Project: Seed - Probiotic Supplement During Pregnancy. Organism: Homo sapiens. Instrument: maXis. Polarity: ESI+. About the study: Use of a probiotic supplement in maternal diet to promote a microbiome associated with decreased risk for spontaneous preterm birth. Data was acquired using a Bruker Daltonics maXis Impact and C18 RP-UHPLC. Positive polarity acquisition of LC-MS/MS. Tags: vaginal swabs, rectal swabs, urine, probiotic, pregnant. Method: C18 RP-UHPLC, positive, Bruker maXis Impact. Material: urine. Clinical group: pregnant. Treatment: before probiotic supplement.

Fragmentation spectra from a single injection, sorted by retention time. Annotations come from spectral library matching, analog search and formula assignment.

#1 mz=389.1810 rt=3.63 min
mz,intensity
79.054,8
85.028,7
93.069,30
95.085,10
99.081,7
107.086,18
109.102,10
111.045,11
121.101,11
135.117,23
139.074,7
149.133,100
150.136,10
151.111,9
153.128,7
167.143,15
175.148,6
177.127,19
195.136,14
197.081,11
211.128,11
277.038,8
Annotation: Ion formula C18H29O9+; adduct and structure open.
Peak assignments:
197.081 C10H13O4+
177.127 C12H17O+
175.148 C13H19+
167.143 C11H19O+
153.128 C10H17O+
149.133 C11H17+
135.117 C10H15+
121.101 C9H13+
111.045 C6H7O2+
107.086 C8H11+
99.081 C6H11O+
95.085 C7H11+
93.069 C7H9+
85.028 C4H5O2+
79.054 C6H7+

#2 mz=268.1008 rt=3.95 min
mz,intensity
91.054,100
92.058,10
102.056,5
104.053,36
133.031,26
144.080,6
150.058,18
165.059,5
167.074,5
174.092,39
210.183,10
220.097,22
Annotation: Level 2: C13H17NO3S | [M+H]+ | C(CCSC)(NC(=O)Cc1ccccc1)C(=O)O.
Peak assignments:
220.097 C12H14NO3+
174.092 C11H12NO+
150.058 C5H12NO2S+
144.080 C10H10N+
133.031 C5H9O2S+
104.053 C4H10NS+
91.054 C7H7+ benzyl/tropylium

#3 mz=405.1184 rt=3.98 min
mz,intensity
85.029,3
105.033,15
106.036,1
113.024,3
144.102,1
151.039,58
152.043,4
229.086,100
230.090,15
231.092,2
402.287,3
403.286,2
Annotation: C20H21O9+; most likely C20H20O9 as [M+H]+. No structure assigned.
Chance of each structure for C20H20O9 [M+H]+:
COc1ccc(C(=O)c2ccccc2)c(OC2OC(C(=O)O)C(O)C(O)C2O)c1 (in silico), p=20%
not listed, p=80%
Peak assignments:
229.086 C14H13O3+
151.039 C8H7O3+
105.033 C7H5O+

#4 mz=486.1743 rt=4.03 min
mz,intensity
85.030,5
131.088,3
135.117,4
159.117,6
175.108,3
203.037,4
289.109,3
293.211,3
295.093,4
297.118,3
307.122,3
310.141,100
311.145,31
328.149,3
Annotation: C23H29NNaO9+; most likely C23H29NO9 as [M+Na]+. No structure assigned. This ion alone may not settle the call.
Peak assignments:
310.141 C17H21NNaO3+
159.117 C12H15+

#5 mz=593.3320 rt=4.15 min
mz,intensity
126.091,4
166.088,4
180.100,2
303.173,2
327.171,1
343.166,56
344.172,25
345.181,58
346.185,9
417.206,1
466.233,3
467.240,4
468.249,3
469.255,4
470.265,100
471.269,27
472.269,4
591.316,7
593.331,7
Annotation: C33H45N4O6+; most likely C33H44N4O6 as [M+H]+. No structure assigned.
Chance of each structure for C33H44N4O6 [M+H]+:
Urobilinogen, CCC1=C(C)C(Cc2[nH]c(Cc3[nH]c(CC4NC(=O)C(C)=C4CC)c(C)c3CCC(=O)O)c(CCC(=O)O)c2C)NC1=O, p=49%
CCC1=C(C)C(Cc2[nH]c(Cc3[nH]c(CC4NC(=O)C(CC)=C4C)c(C)c3CCC(=O)O)c(CCC(=O)O)c2C)NC1=O, p=3%
CCC=C(C)C(Cc1[nH]c(C=C2N=C(CC3NC(=O)C(C)=C3CC)C(C)=C2CCC(=O)O)c(CCC(=O)O)c1C)NC=O, p=3%
not listed, p=45%
Peak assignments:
593.331 C33H45N4O6+ precursor
470.265 C26H36N3O5+
345.181 C19H25N2O4+
343.166 C19H23N2O4+

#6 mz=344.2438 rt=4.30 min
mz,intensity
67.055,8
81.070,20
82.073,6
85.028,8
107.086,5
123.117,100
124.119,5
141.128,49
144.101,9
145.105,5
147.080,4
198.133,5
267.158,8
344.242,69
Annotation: Ion formula C18H34NO5+; adduct and structure open.
Peak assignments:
344.242 C18H34NO5+ precursor
147.080 C10H11O+
141.128 C9H17O+
123.117 C9H15+
107.086 C8H11+
85.028 C4H5O2+
81.070 C6H9+

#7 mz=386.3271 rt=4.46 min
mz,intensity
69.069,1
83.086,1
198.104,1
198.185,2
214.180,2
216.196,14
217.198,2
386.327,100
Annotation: Precursor ion composition C22H44NO4+; no structure assigned.
Peak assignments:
386.327 C22H44NO4+ precursor
216.196 C12H26NO2+
214.180 C12H24NO2+
198.185 C12H24NO+

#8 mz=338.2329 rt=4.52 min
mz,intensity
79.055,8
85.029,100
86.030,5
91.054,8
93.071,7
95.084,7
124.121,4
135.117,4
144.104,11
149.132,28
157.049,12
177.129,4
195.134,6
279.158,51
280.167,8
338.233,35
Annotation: Ion formula C19H32NO4+; adduct and structure open. Class: Fatty Acyls.
Peak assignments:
338.233 C19H32NO4+ precursor
279.158 C16H23O4+
157.049 C7H9O4+
149.132 C11H17+
135.117 C10H15+
93.071 C7H9+
91.054 C7H7+
85.029 C4H5O2+
79.055 C6H7+

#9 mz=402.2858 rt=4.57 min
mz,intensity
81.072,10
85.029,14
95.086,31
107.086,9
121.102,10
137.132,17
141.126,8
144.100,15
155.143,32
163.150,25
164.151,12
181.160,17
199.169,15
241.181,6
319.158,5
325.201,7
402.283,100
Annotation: Ion formula C21H40NO6+; adduct and structure open.
Peak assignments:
402.283 C21H40NO6+ precursor
325.201 C18H29O5+
241.181 C14H25O3+
199.169 C12H23O2+
181.160 C12H21O+
155.143 C10H19O+
137.132 C10H17+
121.102 C9H13+
107.086 C8H11+
95.086 C7H11+
85.029 C4H5O2+

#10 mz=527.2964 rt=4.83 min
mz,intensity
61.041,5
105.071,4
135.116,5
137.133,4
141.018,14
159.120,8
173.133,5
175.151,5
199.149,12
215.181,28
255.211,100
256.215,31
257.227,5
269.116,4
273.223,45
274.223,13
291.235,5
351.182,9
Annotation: Not annotated.

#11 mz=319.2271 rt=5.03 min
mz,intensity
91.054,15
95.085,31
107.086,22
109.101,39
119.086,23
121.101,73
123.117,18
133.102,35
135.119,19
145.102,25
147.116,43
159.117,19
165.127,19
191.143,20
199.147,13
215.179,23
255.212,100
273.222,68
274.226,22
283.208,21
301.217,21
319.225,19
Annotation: Ion formula C20H31O3+; adduct and structure open.
Peak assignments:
319.225 C20H31O3+ precursor
301.217 C20H29O2+
273.222 C19H29O+
255.212 C19H27+
199.147 C15H19+
191.143 C13H19O+
165.127 C11H17O+
159.117 C12H15+
147.116 C11H15+
145.102 C11H13+
133.102 C10H13+
123.117 C9H15+
121.101 C9H13+
119.086 C9H11+
109.101 C8H13+
107.086 C8H11+
95.085 C7H11+
91.054 C7H7+

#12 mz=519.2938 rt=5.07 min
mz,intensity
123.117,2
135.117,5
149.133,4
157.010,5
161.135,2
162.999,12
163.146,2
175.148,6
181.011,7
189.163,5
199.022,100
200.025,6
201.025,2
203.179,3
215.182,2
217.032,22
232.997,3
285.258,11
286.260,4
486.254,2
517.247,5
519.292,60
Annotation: Ion formula C27H44NaO8+; adduct and structure open.
Peak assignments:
519.292 C27H44NaO8+ precursor
285.258 C21H33+
217.032 C6H10NaO7+
199.022 C6H8NaO6+
189.163 C14H21+
181.011 C6H6NaO5+
175.148 C13H19+
157.010 C4H6NaO5+
149.133 C11H17+
135.117 C10H15+

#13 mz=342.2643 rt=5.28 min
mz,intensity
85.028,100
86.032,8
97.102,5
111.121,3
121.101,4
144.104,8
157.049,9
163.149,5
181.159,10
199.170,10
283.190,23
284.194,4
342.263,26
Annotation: Ion formula C19H36NO4+; adduct and structure open.
Peak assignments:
342.263 C19H36NO4+ precursor
283.190 C16H27O4+
199.170 C12H23O2+
181.159 C12H21O+
163.149 C12H19+
97.102 C7H13+
85.028 C4H5O2+

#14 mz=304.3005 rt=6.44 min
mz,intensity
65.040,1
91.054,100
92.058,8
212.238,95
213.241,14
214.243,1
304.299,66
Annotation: Ion formula C21H38N+; adduct and structure open.
Peak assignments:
304.299 C21H38N+ precursor
212.238 C14H30N+
91.054 C7H7+
